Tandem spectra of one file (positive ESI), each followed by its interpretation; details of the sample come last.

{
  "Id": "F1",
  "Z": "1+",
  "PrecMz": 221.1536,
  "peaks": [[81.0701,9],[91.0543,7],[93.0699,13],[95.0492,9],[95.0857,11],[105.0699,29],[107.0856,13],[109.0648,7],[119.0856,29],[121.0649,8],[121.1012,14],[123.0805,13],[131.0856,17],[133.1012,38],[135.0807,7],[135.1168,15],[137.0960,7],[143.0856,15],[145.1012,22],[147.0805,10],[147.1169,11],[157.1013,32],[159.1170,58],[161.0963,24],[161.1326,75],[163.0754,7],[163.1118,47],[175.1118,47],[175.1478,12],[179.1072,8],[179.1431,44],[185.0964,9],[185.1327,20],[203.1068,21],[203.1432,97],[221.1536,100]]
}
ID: The ion is C14H21O2+. (p = 0.99). RT = 6.3 min.
Annotated peaks: 81.0701 C6H9+ (C8H12O2 lost); 91.0543 C7H7+ (C7H14O2 lost); 93.0699 C7H9+ (C7H12O2 lost); 95.0492 C6H7O+ (C8H14O lost); 95.0857 C7H11+ (C7H10O2 lost); 105.0699 C8H9+ (C6H12O2 lost); 107.0856 C8H11+ (C6H10O2 lost); 109.0648 C7H9O+ (C7H12O lost); 119.0856 C9H11+ (C5H10O2 lost); 121.0649 C8H9O+ (C6H12O lost); 123.0805 C8H11O+ (C6H10O lost); 131.0856 C10H11+ (C4H10O2 lost); 133.1012 C10H13+ (C4H8O2 lost); 135.0807 C9H11O+ (C5H10O lost); 135.1168 C10H15+ (C4H6O2 lost); 137.0960 C9H13O+ (C5H8O lost); 143.0856 C11H11+ (C3H10O2 lost); 145.1012 C11H13+ (C3H8O2 lost); 147.0805 C10H11O+ (C4H10O lost); 147.1169 C11H15+ (C3H6O2 lost); 157.1013 C12H13+ (C2H8O2 lost); 159.1170 C12H15+ (C2H6O2 lost); 161.0963 C11H13O+ (C3H8O lost); 161.1326 C12H17+ (C2H4O2 lost); 163.0754 C10H11O2+ (C4H10 lost); 163.1118 C11H15O+ (C3H6O lost); 175.1118 C12H15O+ (C2H6O lost); 175.1478 C13H19+ (CH2O2 lost); 179.1072 C11H15O2+ (C3H6 lost); 179.1431 C12H19O+ (C2H2O lost); 185.1327 C14H17+ (2 H2O lost); 203.1432 C14H19O+ (H2O lost); 221.1536 C14H21O2+ precursor

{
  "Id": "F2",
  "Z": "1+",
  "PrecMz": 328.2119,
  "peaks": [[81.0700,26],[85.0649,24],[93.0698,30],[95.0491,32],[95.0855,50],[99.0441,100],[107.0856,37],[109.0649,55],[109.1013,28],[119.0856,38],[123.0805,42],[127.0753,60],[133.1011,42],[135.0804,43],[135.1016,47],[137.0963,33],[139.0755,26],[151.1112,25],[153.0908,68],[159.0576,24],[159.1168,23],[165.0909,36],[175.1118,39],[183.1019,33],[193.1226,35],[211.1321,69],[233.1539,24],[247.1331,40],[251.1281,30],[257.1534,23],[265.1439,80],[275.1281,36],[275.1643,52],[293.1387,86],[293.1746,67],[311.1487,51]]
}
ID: Ion C17H30NO5+, likely [M+NH4]+ of C17H26O5; structure open. (p = 0.96). RT = 6.4 min.
Annotated peaks: 81.0700 C6H9+; 85.0649 C5H9O+; 93.0698 C7H9+; 95.0491 C6H7O+; 95.0855 C7H11+; 99.0441 C5H7O2+; 107.0856 C8H11+; 109.0649 C7H9O+; 109.1013 C8H13+; 119.0856 C9H11+; 123.0805 C8H11O+; 127.0753 C7H11O2+; 133.1011 C10H13+ (C7H17NO5 lost); 135.0804 C9H11O+ (C8H19NO4 lost); 135.1016 C6H15O3+ (C11H15NO2 lost); 137.0963 C9H13O+ (C8H17NO4 lost); 139.0755 C8H11O2+ (C9H19NO3 lost); 151.1112 C10H15O+ (C7H15NO4 lost); 153.0908 C9H13O2+ (C8H17NO3 lost); 159.1168 C12H15+ (C5H15NO5 lost); 165.0909 C10H13O2+ (C7H17NO3 lost); 175.1118 C12H15O+ (C5H15NO4 lost); 183.1019 C10H15O3+ (C7H15NO2 lost); 193.1226 C12H17O2+ (C5H13NO3 lost); 211.1321 C12H19O3+ (C5H11NO2 lost); 233.1539 C15H21O2+ (C2H9NO3 lost); 247.1331 C15H19O3+ (C2H11NO2 lost); 251.1281 C14H19O4+ (C3H11NO lost); 257.1534 C17H21O2+ (H9NO3 lost); 265.1439 C15H21O4+ (C2H9NO lost); 275.1643 C17H23O3+ (2 H2O + NH3 lost); 293.1746 C17H25O4+ (H2O + NH3 lost)

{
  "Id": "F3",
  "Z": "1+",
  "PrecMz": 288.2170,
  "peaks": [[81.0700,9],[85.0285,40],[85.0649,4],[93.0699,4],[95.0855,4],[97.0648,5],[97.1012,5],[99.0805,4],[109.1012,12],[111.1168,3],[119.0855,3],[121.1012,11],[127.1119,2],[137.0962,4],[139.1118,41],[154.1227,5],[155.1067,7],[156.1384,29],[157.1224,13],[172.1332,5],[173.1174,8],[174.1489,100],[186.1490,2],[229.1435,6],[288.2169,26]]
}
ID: The ion is C15H30NO4+. (p = 0.99). RT = 6.4 min.
Annotated peaks: 81.0700 C6H9+; 85.0285 C4H5O2+; 85.0649 C5H9O+; 95.0855 C7H11+ (C8H19NO4 lost); 97.0648 C6H9O+ (C9H21NO3 lost); 97.1012 C7H13+ (C8H17NO4 lost); 99.0805 C6H11O+ (C9H19NO3 lost); 109.1012 C8H13+ (C7H17NO4 lost); 137.0962 C9H13O+ (C6H17NO3 lost); 139.1118 C9H15O+ (C6H15NO3 lost); 154.1227 C9H16NO+ (C6H14O3 lost); 155.1067 C9H15O2+ (C6H15NO2 lost); 156.1384 C9H18NO+ (C6H12O3 lost); 157.1224 C9H17O2+ (C6H13NO2 lost); 172.1332 C9H18NO2+ (C6H12O2 lost); 173.1174 C9H17O3+ (C6H13NO lost); 174.1489 C9H20NO2+ (C6H10O2 lost); 229.1435 C12H21O4+ (C3H9N lost); 288.2169 C15H30NO4+ precursor

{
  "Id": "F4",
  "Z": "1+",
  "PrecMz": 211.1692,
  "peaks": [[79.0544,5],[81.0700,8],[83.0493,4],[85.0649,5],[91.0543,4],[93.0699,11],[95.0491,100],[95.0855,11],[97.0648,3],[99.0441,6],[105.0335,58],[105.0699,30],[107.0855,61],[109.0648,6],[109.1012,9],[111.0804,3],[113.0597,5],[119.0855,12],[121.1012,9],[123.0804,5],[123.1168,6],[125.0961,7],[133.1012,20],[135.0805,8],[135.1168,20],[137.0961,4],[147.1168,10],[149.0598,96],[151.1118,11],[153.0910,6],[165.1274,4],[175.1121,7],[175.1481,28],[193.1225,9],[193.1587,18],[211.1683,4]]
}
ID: Ion C13H23O2+, likely [M+H]+ of C13H22O2; structure open. (p = 0.92). RT = 6.4 min.
Annotated peaks: 79.0544 C6H7+ (C7H16O2 lost); 81.0700 C6H9+ (C7H14O2 lost); 85.0649 C5H9O+ (C8H14O lost); 91.0543 C7H7+ (C6H16O2 lost); 93.0699 C7H9+ (C6H14O2 lost); 95.0491 C6H7O+ (C7H16O lost); 95.0855 C7H11+ (C6H12O2 lost); 99.0441 C5H7O2+ (C8H16 lost); 105.0699 C8H9+ (C5H14O2 lost); 107.0855 C8H11+ (C5H12O2 lost); 109.0648 C7H9O+ (C6H14O lost); 109.1012 C8H13+ (C5H10O2 lost); 113.0597 C6H9O2+ (C7H14 lost); 123.0804 C8H11O+ (C5H12O lost); 123.1168 C9H15+ (C4H8O2 lost); 125.0961 C8H13O+ (C5H10O lost); 133.1012 C10H13+ (C3H10O2 lost); 135.1168 C10H15+ (C3H8O2 lost); 137.0961 C9H13O+ (C4H10O lost); 147.1168 C11H15+ (C2H8O2 lost); 151.1118 C10H15O+ (C3H8O lost); 153.0910 C9H13O2+ (C4H10 lost); 165.1274 C11H17O+ (C2H6O lost); 175.1481 C13H19+ (2 H2O lost); 193.1587 C13H21O+ (H2O lost); 211.1683 C13H23O2+ precursor

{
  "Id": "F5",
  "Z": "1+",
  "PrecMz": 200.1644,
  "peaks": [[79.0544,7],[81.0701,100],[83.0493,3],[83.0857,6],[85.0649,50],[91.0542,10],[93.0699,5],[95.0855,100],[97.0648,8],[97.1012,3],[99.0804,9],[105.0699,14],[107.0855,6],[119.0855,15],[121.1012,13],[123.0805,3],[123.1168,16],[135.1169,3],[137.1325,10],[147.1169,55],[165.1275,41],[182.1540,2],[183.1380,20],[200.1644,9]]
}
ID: The ion is C11H22NO2+. (p = 0.96). RT = 6.5 min.
Annotated peaks: 79.0544 C6H7+ (C5H15NO2 lost); 81.0701 C6H9+ (C5H13NO2 lost); 83.0857 C6H11+ (C5H11NO2 lost); 85.0649 C5H9O+ (C6H13NO lost); 91.0542 C7H7+ (C4H15NO2 lost); 93.0699 C7H9+ (C4H13NO2 lost); 95.0855 C7H11+ (C4H11NO2 lost); 97.0648 C6H9O+ (C5H13NO lost); 99.0804 C6H11O+ (C5H11NO lost); 105.0699 C8H9+ (C3H13NO2 lost); 107.0855 C8H11+ (C3H11NO2 lost); 119.0855 C9H11+ (C2H11NO2 lost); 123.1168 C9H15+ (C2H7NO2 lost); 137.1325 C10H17+ (CH5NO2 lost); 147.1169 C11H15+ (2 H2O + NH3 lost); 165.1275 C11H17O+ (H2O + NH3 lost); 183.1380 C11H19O2+ (NH3 lost); 200.1644 C11H22NO2+ precursor

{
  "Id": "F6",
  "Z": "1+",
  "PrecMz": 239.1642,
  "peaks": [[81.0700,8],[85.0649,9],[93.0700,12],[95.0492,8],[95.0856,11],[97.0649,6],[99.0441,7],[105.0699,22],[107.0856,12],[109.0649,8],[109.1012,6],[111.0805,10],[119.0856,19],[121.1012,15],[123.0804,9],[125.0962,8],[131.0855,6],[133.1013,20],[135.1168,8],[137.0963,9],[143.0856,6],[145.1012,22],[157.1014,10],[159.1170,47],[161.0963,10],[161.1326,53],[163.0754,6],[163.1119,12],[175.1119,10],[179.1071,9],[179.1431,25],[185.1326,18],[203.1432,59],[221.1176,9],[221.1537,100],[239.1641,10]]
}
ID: Ion C14H23O3+, likely [M+H]+ of C14H22O3; structure open. (p = 0.73). RT = 6.5 min.
Annotated peaks: 81.0700 C6H9+ (C8H14O3 lost); 85.0649 C5H9O+ (C9H14O2 lost); 93.0700 C7H9+ (C7H14O3 lost); 95.0492 C6H7O+ (C8H16O2 lost); 95.0856 C7H11+ (C7H12O3 lost); 97.0649 C6H9O+ (C8H14O2 lost); 99.0441 C5H7O2+ (C9H16O lost); 105.0699 C8H9+ (C6H14O3 lost); 107.0856 C8H11+ (C6H12O3 lost); 109.0649 C7H9O+ (C7H14O2 lost); 109.1012 C8H13+ (C6H10O3 lost); 111.0805 C7H11O+ (C7H12O2 lost); 119.0856 C9H11+ (C5H12O3 lost); 123.0804 C8H11O+ (C6H12O2 lost); 125.0962 C8H13O+ (C6H10O2 lost); 131.0855 C10H11+ (C4H12O3 lost); 133.1013 C10H13+ (C4H10O3 lost); 135.1168 C10H15+ (C4H8O3 lost); 137.0963 C9H13O+ (C5H10O2 lost); 143.0856 C11H11+ (C3H12O3 lost); 145.1012 C11H13+ (C3H10O3 lost); 157.1014 C12H13+ (C2H10O3 lost); 159.1170 C12H15+ (C2H8O3 lost); 161.0963 C11H13O+ (C3H10O2 lost); 161.1326 C12H17+ (C2H6O3 lost); 163.1119 C11H15O+ (C3H8O2 lost); 175.1119 C12H15O+ (C2H8O2 lost); 179.1071 C11H15O2+ (C3H8O lost); 179.1431 C12H19O+ (C2H4O2 lost); 185.1326 C14H17+ (3 H2O lost); 203.1432 C14H19O+ (2 H2O lost); 221.1537 C14H21O2+ (H2O lost); 239.1641 C14H23O3+ precursor

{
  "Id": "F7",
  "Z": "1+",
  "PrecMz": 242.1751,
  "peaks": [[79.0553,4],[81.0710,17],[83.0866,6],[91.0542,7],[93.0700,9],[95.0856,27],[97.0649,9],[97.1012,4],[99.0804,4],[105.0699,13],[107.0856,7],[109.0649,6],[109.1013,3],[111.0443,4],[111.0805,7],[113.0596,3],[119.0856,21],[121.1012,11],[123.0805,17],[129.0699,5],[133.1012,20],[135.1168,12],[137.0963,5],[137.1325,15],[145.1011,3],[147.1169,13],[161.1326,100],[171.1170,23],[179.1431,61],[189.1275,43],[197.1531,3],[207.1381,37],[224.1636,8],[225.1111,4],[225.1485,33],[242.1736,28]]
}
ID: The ion is C13H24NO3+. (p = 0.99). RT = 6.5 min.
Annotated peaks: 91.0542 C7H7+ (C6H17NO3 lost); 93.0700 C7H9+ (C6H15NO3 lost); 95.0856 C7H11+ (C6H13NO3 lost); 97.0649 C6H9O+ (C7H15NO2 lost); 97.1012 C7H13+ (C6H11NO3 lost); 105.0699 C8H9+ (C5H15NO3 lost); 107.0856 C8H11+ (C5H13NO3 lost); 109.0649 C7H9O+ (C6H15NO2 lost); 111.0805 C7H11O+ (C6H13NO2 lost); 119.0856 C9H11+ (C4H13NO3 lost); 123.0805 C8H11O+ (C5H13NO2 lost); 129.0699 C10H9+ (C3H15NO3 lost); 133.1012 C10H13+ (C3H11NO3 lost); 135.1168 C10H15+ (C3H9NO3 lost); 137.0963 C9H13O+ (C4H11NO2 lost); 137.1325 C10H17+ (C3H7NO3 lost); 147.1169 C11H15+ (C2H9NO3 lost); 161.1326 C12H17+ (CH7NO3 lost); 171.1170 C13H15+ (H9NO3 lost); 179.1431 C12H19O+ (CH5NO2 lost); 189.1275 C13H17O+ (2 H2O + NH3 lost); 207.1381 C13H19O2+ (H2O + NH3 lost); 225.1485 C13H21O3+ (NH3 lost); 242.1736 C13H24NO3+ precursor

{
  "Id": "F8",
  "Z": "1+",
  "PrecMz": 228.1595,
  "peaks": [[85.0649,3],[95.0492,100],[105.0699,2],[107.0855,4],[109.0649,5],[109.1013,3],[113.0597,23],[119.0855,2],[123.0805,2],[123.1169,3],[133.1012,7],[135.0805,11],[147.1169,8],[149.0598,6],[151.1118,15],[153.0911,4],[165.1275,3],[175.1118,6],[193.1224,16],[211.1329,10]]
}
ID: The ion is C12H22NO3+. (p = 1.00). RT = 6.5 min.
Annotated peaks: 95.0492 C6H7O+ (C6H15NO2 lost); 107.0855 C8H11+ (C4H11NO3 lost); 109.0649 C7H9O+ (C5H13NO2 lost); 113.0597 C6H9O2+ (C6H13NO lost); 133.1012 C10H13+ (C2H9NO3 lost); 135.0805 C9H11O+ (C3H11NO2 lost); 147.1169 C11H15+ (CH7NO3 lost); 151.1118 C10H15O+ (C2H7NO2 lost); 153.0911 C9H13O2+ (C3H9NO lost); 175.1118 C12H15O+ (2 H2O + NH3 lost); 193.1224 C12H17O2+ (H2O + NH3 lost); 211.1329 C12H19O3+ (NH3 lost)

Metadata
Source given for the study: environmental samples
Acquired on: Q Exactive
Study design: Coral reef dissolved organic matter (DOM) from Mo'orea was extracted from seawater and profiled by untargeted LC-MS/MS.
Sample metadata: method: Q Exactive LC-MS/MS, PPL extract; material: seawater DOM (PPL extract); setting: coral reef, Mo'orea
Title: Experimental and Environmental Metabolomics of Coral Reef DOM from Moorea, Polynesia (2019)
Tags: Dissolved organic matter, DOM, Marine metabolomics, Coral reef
